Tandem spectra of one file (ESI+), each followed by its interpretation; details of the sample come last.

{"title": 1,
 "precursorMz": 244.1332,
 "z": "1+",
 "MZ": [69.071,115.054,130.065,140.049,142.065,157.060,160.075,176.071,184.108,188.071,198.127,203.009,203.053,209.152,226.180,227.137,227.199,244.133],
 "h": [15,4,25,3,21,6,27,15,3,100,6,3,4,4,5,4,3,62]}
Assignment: C15H18NO2+; most likely C15H17NO2 as [M+H]+. No structure assigned. Likely class: Indoles and derivatives. Confidence 0.83. RT 28 s.
Annotated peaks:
69.071 C5H9+
115.054 C9H7+
130.065 C9H8N+
142.065 C10H8N+
160.075 C10H10NO+
176.071 C10H10NO2+
188.071 C11H10NO2+
198.127 C14H16N+
244.133 C15H18NO2+ precursor

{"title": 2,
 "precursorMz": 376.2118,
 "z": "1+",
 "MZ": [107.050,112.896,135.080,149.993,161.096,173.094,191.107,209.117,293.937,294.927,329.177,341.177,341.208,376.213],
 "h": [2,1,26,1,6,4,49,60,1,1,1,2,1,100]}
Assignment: Level 2: Bisphenol A (2,3-dihydroxypropyl) glycidyl ether | C21H26O5 | [M+NH4]+ | C1OC1COc1ccc(C(C)(C)c2ccc(OCC(O)CO)cc2)cc1. RT 29 s.
Annotated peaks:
135.080 C9H11O+
161.096 C11H13O+
191.107 C12H15O2+
209.117 C12H17O3+
341.177 C21H25O4+
376.213 C21H30NO5+ precursor

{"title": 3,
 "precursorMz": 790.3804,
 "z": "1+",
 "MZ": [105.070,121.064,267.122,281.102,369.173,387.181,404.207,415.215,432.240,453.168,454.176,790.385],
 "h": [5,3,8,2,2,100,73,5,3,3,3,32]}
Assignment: C44H56NO12+; most likely C22H26O6 as [2M+NH4]+. No structure assigned. Another ion of the same compound would help confirm this. Confidence 0.91. RT 34 s.
Annotated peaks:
105.070 C8H9+
267.122 C14H19O5+
387.181 C22H27O6+
404.207 C22H30NO6+
790.385 C44H56NO12+ precursor

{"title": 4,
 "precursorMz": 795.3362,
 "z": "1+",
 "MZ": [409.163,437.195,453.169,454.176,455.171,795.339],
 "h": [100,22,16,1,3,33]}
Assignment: The ion is C44H52NaO12+. Confidence 0.96. RT 34 s.

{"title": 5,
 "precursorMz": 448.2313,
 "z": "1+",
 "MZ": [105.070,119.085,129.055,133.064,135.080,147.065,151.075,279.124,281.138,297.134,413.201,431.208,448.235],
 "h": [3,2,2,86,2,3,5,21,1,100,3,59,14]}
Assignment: C24H34NO7+; most likely C24H30O7 as [M+NH4]+. No structure assigned. Confidence 0.97. RT 36 s.
Annotated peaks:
133.064 C9H9O+
151.075 C9H11O2+
279.124 C15H19O5+
297.134 C15H21O6+
431.208 C24H31O7+
448.235 C24H34NO7+ precursor

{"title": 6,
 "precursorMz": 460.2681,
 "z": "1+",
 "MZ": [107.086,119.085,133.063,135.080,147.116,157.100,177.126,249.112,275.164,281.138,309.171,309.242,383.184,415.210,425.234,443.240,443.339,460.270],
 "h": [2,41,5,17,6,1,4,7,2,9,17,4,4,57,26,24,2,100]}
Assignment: C26H38NO6+; most likely C26H34O6 as [M+NH4]+. No structure assigned. Confidence 0.93. RT 57 s.
Annotated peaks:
119.085 C9H11+
135.080 C9H11O+
147.116 C11H15+
177.126 C12H17O+
249.112 C14H17O4+
281.138 C15H21O5+
309.171 C17H25O5+
309.242 C19H33O3+
383.184 C23H27O5+
415.210 C24H31O6+
425.234 C26H33O5+
443.240 C26H35O6+
460.270 C26H38NO6+ precursor

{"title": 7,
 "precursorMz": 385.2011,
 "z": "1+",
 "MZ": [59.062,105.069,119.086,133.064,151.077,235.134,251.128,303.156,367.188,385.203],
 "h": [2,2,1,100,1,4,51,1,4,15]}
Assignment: The ion is C23H29O5+. Confidence 0.99. RT 59 s.
Annotated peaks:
133.064 C9H9O+
235.134 C14H19O3+
251.128 C14H19O4+
385.203 C23H29O5+ precursor

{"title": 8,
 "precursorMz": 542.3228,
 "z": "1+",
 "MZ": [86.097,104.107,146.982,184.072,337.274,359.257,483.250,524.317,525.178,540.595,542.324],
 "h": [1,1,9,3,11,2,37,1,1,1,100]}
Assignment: C26H50NNaO7P+; most likely C26H50NO7P as [M+Na]+. No structure assigned. Confidence 0.96. RT 69 s.
Annotated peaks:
146.982 C2H5NaO4P+
337.274 C21H37O3+
483.250 C23H41NaO7P+
542.324 C26H50NNaO7P+ precursor

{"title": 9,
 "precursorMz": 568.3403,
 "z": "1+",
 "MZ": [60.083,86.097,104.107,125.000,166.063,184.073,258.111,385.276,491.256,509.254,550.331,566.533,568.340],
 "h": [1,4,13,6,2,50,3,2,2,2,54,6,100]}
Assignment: lysophosphatidylcholine; LPC 22:6; C30H50NO7P; [M+H]+. RT 74 s.
Annotated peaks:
86.097 C5H12N+
104.107 C5H14NO+
125.000 C2H6O4P+
166.063 C5H13NO3P+
184.073 C5H15NO4P+
385.276 C25H37O3+
550.331 C30H49NO6P+
568.340 C30H51NO7P+ precursor

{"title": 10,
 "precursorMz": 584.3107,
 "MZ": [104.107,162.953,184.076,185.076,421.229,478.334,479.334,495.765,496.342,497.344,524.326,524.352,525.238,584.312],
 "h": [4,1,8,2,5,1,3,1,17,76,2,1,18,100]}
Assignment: Unknown. RT 92 s.

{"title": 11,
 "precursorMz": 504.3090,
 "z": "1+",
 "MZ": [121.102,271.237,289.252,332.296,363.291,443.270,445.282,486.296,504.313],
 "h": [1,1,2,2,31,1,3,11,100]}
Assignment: [M+H]+ of LPE 20:3, C25H46NO7P (rule-based lipid annotation). RT 99 s.
Annotated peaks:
289.252 C20H33O+
332.296 C22H38NO+
363.291 C23H39O3+
486.296 C25H45NO6P+
504.313 C25H47NO7P+ precursor

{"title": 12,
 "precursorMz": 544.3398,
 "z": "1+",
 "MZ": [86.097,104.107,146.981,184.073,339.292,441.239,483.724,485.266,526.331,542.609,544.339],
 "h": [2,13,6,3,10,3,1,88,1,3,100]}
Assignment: The ion is C26H52NNaO7P+. Confidence 1.00. RT 109 s.
Annotated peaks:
104.107 C5H14NO+
146.981 C2H5NaO4P+
485.266 C23H43NaO7P+
544.339 C26H52NNaO7P+ precursor

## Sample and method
Organism or sample type: Mus musculus
Sample metadata: treatment: high-fat diet; time: 24 weeks of age; material: plasma; strain: C57BL/6
Dataset: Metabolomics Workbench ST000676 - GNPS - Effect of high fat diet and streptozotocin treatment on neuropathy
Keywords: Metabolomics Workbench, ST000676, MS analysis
